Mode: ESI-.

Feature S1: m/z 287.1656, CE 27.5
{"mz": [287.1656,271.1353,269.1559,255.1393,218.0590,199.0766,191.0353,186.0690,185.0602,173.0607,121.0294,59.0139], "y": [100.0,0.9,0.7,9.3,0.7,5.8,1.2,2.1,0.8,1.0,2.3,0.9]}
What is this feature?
C18H23O3-; most likely C18H24O3 as [M-H]-. No structure assigned.
Peak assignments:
  59.0139 C2H3O2-
  121.0294 C7H5O2-
  173.0607 C11H9O2-
  185.0602 C12H9O2-
  186.0690 C12H10O2-•
  199.0766 C13H11O2-
  255.1393 C17H19O2-
  287.1656 precursor

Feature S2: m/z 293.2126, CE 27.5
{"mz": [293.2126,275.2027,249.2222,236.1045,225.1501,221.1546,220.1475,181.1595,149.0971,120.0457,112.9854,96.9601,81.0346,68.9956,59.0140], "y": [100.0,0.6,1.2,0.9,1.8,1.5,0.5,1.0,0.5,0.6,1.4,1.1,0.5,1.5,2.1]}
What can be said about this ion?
The ion is C18H29O3-.
Peak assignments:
  59.0140 C2H3O2-
  81.0346 C5H5O-
  149.0971 C10H13O-
  181.1595 C12H21O-
  221.1546 C14H21O2-
  225.1501 C13H21O3-
  249.2222 C17H29O-
  293.2126 precursor

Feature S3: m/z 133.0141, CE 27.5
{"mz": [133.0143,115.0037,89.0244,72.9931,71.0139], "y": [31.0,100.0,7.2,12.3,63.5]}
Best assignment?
The ion is C4H5O5-. Likely class: Hydroxy acids and derivatives.
Peak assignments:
  71.0139 C3H3O2-
  72.9931 C2HO3-
  89.0244 C3H5O3-
  115.0037 C4H3O4-
  133.0143 precursor

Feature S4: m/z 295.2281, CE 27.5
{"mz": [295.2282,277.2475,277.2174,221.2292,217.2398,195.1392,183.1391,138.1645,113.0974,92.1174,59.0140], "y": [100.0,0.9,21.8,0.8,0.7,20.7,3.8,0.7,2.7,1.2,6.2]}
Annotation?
The ion is C18H31O3-. Likely class: Fatty Acyls.
Peak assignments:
  59.0140 C2H3O2-
  113.0974 C7H13O-
  183.1391 C11H19O2-
  195.1392 C12H19O2-
  277.2174 C18H29O2-
  295.2282 precursor

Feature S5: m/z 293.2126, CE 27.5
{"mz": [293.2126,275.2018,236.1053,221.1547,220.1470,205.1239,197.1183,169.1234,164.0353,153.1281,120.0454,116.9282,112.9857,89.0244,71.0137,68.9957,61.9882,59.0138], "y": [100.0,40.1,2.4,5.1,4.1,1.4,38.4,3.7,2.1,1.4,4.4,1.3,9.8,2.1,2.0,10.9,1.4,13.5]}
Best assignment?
The ion is C18H29O3-.
Peak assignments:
  59.0138 C2H3O2-
  71.0137 C3H3O2-
  89.0244 C3H5O3-
  169.1234 C10H17O2-
  197.1183 C11H17O3-
  220.1470 C14H20O2-•
  221.1547 C14H21O2-
  275.2018 C18H27O2-
  293.2126 precursor

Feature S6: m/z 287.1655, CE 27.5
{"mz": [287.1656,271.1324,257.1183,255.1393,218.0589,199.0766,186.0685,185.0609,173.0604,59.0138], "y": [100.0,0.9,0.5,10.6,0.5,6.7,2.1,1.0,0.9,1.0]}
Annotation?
C18H23O3-; most likely C18H24O3 as [M-H]-. No structure assigned.
Peak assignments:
  59.0138 C2H3O2-
  173.0604 C11H9O2-
  185.0609 C12H9O2-
  186.0685 C12H10O2-•
  199.0766 C13H11O2-
  255.1393 C17H19O2-
  257.1183 C16H17O3-
  271.1324 C17H19O3-
  287.1656 precursor

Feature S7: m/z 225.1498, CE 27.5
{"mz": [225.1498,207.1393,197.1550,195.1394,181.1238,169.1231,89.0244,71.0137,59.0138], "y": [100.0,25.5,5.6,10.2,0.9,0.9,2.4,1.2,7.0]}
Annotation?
C13H21O3-; most likely C13H22O3 as [M-H]-. No structure assigned. Likely class: Fatty Acyls.
Peak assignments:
  59.0138 C2H3O2-
  71.0137 C3H3O2-
  89.0244 C3H5O3-
  195.1394 C12H19O2-
  197.1550 C12H21O2-
  207.1393 C13H19O2-
  225.1498 precursor

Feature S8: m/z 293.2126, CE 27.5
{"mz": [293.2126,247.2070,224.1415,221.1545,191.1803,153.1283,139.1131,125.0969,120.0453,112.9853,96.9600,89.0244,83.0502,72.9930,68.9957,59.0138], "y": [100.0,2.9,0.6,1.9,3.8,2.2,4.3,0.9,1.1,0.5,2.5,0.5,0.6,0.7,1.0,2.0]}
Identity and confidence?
The ion is C18H29O3-. Likely class: Fatty Acyls.
Peak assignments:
  59.0138 C2H3O2-
  72.9930 C2HO3-
  83.0502 C5H7O-
  89.0244 C3H5O3-
  125.0969 C8H13O-
  139.1131 C9H15O-
  153.1283 C10H17O-
  191.1803 C14H23-
  221.1545 C14H21O2-
  224.1415 C13H20O3-•
  247.2070 C17H27O-
  293.2126 precursor

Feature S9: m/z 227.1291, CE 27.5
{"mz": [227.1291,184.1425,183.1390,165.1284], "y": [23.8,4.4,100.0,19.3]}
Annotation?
The ion is C12H19O4-. Likely class: Fatty Acyls.
Peak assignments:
  165.1284 C11H17O-
  183.1390 C11H19O2-
  227.1291 precursor

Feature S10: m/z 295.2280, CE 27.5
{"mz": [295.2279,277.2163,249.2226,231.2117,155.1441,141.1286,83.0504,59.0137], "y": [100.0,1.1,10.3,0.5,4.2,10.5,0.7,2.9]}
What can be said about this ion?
The ion is C18H31O3-. Likely class: Fatty Acyls.
Peak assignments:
  59.0137 C2H3O2-
  83.0504 C5H7O-
  141.1286 C9H17O-
  155.1441 C10H19O-
  231.2117 C17H27-
  249.2226 C17H29O-
  277.2163 C18H29O2-
  295.2279 precursor

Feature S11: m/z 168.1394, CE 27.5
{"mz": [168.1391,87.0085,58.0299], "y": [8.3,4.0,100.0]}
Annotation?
C10H18NO-; most likely C10H19NO as [M-H]-. No structure assigned.
Peak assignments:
  58.0299 C2H4NO-
  168.1391 precursor

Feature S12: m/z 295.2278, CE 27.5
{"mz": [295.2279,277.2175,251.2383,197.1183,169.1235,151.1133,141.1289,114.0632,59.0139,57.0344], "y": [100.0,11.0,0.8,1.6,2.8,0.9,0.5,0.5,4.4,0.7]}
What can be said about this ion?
The ion is C18H31O3-.
Peak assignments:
  57.0344 C3H5O-
  59.0139 C2H3O2-
  141.1289 C9H17O-
  151.1133 C10H15O-
  169.1235 C10H17O2-
  197.1183 C11H17O3-
  251.2383 C17H31O-
  277.2175 C18H29O2-
  295.2279 precursor

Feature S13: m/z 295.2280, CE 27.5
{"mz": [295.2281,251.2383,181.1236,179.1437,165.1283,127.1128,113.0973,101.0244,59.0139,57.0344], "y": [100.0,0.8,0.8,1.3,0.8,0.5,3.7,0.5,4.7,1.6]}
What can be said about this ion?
The ion is C18H31O3-.
Peak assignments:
  57.0344 C3H5O-
  59.0139 C2H3O2-
  101.0244 C4H5O3-
  113.0973 C7H13O-
  127.1128 C8H15O-
  165.1283 C11H17O-
  179.1437 C12H19O-
  181.1236 C11H17O2-
  251.2383 C17H31O-
  295.2281 precursor

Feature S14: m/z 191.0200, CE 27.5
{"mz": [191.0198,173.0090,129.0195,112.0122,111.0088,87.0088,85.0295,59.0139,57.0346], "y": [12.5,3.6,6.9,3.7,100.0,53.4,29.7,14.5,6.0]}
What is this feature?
[M-H]-, C6H8O7, O=C(O)CC(O)(CC(=O)O)C(=O)O, Citric acid [level 2]. Compound class: Carboxylic acids and derivatives.
Peak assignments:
  57.0346 C3H5O-
  85.0295 C4H5O2-
  87.0088 C3H3O3-
  111.0088 C5H3O3-
  129.0195 C5H5O4-
  173.0090 C6H5O6-
  191.0198 precursor

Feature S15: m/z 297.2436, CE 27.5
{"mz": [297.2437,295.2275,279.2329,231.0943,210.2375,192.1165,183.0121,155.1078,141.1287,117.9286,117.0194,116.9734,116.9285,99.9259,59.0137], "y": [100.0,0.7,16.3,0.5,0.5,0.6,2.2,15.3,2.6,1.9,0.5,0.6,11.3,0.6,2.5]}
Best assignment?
The ion is C18H33O3-. Likely class: Fatty Acyls.
Peak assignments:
  59.0137 C2H3O2-
  141.1287 C9H17O-
  155.1078 C9H15O2-
  279.2329 C18H31O2-
  297.2437 precursor

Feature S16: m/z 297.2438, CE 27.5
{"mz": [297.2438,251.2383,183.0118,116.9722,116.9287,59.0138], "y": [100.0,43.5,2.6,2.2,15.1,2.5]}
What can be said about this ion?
The ion is C18H33O3-.
Peak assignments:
  59.0138 C2H3O2-
  251.2383 C17H31O-
  297.2438 precursor

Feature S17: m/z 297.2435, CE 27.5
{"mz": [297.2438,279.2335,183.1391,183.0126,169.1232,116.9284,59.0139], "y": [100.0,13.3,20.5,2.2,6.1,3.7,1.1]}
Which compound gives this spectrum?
The ion is C18H33O3-.
Peak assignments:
  59.0139 C2H3O2-
  169.1232 C10H17O2-
  183.1391 C11H19O2-
  279.2335 C18H31O2-
  297.2438 precursor

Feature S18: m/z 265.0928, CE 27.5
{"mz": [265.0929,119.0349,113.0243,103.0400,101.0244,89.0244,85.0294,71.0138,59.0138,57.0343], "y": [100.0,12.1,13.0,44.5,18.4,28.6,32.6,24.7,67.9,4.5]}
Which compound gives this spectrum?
C10H17O8-; most likely C10H18O8 as [M-H]-. No structure assigned. Likely class: Organooxygen compounds.
Peak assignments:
  57.0343 C3H5O-
  59.0138 C2H3O2-
  71.0138 C3H3O2-
  85.0294 C4H5O2-
  89.0244 C3H5O3-
  101.0244 C4H5O3-
  103.0400 C4H7O3-
  113.0243 C5H5O3-
  119.0349 C4H7O4-
  265.0929 precursor
Ranked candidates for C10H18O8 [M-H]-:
  23% CC(C)(OC1OC(CO)C(O)C(O)C1O)C(=O)O
  77% not listed

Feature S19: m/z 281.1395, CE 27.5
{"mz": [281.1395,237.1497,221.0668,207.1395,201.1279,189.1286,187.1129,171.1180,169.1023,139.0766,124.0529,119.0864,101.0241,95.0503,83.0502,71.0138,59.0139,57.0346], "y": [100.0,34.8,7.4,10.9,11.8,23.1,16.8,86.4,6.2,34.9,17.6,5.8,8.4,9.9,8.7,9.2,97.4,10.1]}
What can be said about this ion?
C15H21O5-; most likely C15H22O5 as [M-H]-. No structure assigned. Likely class: Prenol lipids.
Peak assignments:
  57.0346 C3H5O-
  59.0139 C2H3O2-
  71.0138 C3H3O2-
  83.0502 C5H7O-
  95.0503 C6H7O-
  101.0241 C4H5O3-
  119.0864 C9H11-
  124.0529 C7H8O2-•
  139.0766 C8H11O2-
  169.1023 C13H13-
  171.1180 C13H15-
  187.1129 C13H15O-
  189.1286 C13H17O-
  201.1279 C14H17O-
  207.1395 C13H19O2-
  237.1497 C14H21O3-
  281.1395 precursor
Ranked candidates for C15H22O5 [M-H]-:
  43% CC(C=CC1(O)C2(C)COC1(C)CC(O)C2)=CC(=O)O
  9% CC(C=CC1CC2(CO2)CC(CC(=O)O)O1)=CCCO
  48% not listed

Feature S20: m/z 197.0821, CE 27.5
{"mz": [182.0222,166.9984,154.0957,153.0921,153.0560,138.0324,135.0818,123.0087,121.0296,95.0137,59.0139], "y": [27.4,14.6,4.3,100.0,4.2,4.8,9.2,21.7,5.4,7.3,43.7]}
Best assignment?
C10H13O4-; most likely C10H14O4 as [M-H]-. No structure assigned.
Peak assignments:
  59.0139 C2H3O2-
  95.0137 C5H3O2-
  121.0296 C7H5O2-
  135.0818 C9H11O-
  153.0560 C8H9O3-
  153.0921 C9H13O2-

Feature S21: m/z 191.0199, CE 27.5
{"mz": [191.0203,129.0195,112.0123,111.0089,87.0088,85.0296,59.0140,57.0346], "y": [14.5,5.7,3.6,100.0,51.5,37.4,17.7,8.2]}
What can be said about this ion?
Neutral formula C6H8O7 ([M-H]-); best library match Citric acid, SMILES O=C(O)CC(O)(CC(=O)O)C(=O)O. Compound class: Organic acids and derivatives > Carboxylic acids and derivatives.
Peak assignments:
  57.0346 C3H5O-
  59.0140 C2H3O2- acetate or sugar cross-ring ion
  85.0296 C4H5O2-
  87.0088 C3H3O3-
  111.0089 C5H3O3-
  129.0195 C5H5O4-
  191.0203 precursor

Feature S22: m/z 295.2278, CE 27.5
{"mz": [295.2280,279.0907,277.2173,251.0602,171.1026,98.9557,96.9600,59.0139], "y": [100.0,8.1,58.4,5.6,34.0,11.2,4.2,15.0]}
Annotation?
The ion is C18H31O3-.
Peak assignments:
  59.0139 C2H3O2-
  171.1026 C9H15O3-
  277.2173 C18H29O2-
  295.2280 precursor

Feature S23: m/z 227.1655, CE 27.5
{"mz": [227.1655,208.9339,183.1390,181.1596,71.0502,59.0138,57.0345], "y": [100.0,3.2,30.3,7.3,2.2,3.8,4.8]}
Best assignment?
The ion is C13H23O3-.
Peak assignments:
  57.0345 C3H5O-
  59.0138 C2H3O2-
  71.0502 C4H7O-
  181.1596 C12H21O-
  183.1390 C11H19O2-
  227.1655 precursor

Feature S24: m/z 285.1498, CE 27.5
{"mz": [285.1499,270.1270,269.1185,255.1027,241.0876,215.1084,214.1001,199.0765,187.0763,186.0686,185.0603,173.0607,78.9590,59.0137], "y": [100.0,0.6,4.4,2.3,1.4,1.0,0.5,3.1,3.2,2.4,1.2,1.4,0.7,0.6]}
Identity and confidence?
C18H21O3-; most likely C18H22O3 as [M-H]-. No structure assigned. Likely class: Prenol lipids.
Peak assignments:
  59.0137 C2H3O2-
  173.0607 C11H9O2-
  185.0603 C12H9O2-
  186.0686 C12H10O2-•
  187.0763 C12H11O2-
  199.0765 C13H11O2-
  214.1001 C14H14O2-•
  255.1027 C16H15O3-
  269.1185 C17H17O3-
  285.1499 precursor
Ranked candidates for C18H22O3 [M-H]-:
  21% Cc1cc2c(cc1O)C1(C)CCC(=O)C(C)(C)C1CC2=O
  18% Cc1c(O)c(O)cc2c1CC=C1C(C)(C)C(=O)CCC12C
  17% Cc1cc2c(cc1O)C(=O)CC1C(C)(C)C(=O)CCC21C
  44% not listed

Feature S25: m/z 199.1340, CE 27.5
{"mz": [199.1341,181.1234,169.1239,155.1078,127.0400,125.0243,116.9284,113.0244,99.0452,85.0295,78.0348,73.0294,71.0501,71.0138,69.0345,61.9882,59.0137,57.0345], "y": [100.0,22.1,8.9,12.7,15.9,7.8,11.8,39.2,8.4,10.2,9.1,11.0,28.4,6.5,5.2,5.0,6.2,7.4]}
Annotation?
The ion is C11H19O3-.
Peak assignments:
  57.0345 C3H5O-
  59.0137 C2H3O2-
  69.0345 C4H5O-
  71.0138 C3H3O2-
  71.0501 C4H7O-
  73.0294 C3H5O2-
  85.0295 C4H5O2-
  99.0452 C5H7O2-
  113.0244 C5H5O3-
  127.0400 C6H7O3-
  155.1078 C9H15O2-
  169.1239 C10H17O2-
  181.1234 C11H17O2-
  199.1341 precursor

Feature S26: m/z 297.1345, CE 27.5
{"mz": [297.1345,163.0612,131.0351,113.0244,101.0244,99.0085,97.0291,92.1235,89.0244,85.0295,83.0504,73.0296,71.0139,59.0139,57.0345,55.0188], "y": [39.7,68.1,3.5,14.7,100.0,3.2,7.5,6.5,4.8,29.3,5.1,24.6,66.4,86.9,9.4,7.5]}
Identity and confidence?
The ion is C15H21O6-.
Peak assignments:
  55.0188 C3H3O-
  57.0345 C3H5O-
  59.0139 C2H3O2-
  71.0139 C3H3O2-
  73.0296 C3H5O2-
  83.0504 C5H7O-
  85.0295 C4H5O2-
  89.0244 C3H5O3-
  97.0291 C5H5O2-
  101.0244 C4H5O3-
  113.0244 C5H5O3-
  163.0612 C6H11O5-
  297.1345 precursor

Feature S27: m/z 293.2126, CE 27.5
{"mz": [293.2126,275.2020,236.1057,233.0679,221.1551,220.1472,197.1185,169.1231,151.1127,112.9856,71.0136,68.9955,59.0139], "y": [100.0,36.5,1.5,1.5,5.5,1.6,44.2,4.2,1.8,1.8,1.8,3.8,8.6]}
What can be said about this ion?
The ion is C18H29O3-. Likely class: Fatty Acyls.
Peak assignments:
  59.0139 C2H3O2-
  71.0136 C3H3O2-
  151.1127 C10H15O-
  169.1231 C10H17O2-
  197.1185 C11H17O3-
  221.1551 C14H21O2-
  275.2020 C18H27O2-
  293.2126 precursor

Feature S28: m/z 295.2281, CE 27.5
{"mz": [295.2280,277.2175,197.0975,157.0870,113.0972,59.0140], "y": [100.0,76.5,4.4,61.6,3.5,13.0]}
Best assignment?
The ion is C18H31O3-. Likely class: Fatty Acyls.
Peak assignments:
  59.0140 C2H3O2-
  113.0972 C7H13O-
  157.0870 C8H13O3-
  277.2175 C18H29O2-
  295.2280 precursor

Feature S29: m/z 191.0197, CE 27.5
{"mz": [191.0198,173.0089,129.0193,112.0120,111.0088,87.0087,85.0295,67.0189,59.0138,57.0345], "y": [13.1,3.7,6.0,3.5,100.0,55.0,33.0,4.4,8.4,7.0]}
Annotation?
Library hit: Citric acid; C6H8O7; [M-H]-; O=C(O)CC(O)(CC(=O)O)C(=O)O. (Organic acids and derivatives / Carboxylic acids and derivatives).
Peak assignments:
  57.0345 C3H5O-
  85.0295 C4H5O2-
  87.0087 C3H3O3-
  111.0088 C5H3O3-
  129.0193 C5H5O4-
  173.0089 C6H5O6-
  191.0198 precursor

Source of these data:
Species named by the depositors: Manihot esculenta
Acquired on: Q Exactive
Study: Reference metabolome of Manihot esculenta, several tissues, redundant spectra removed
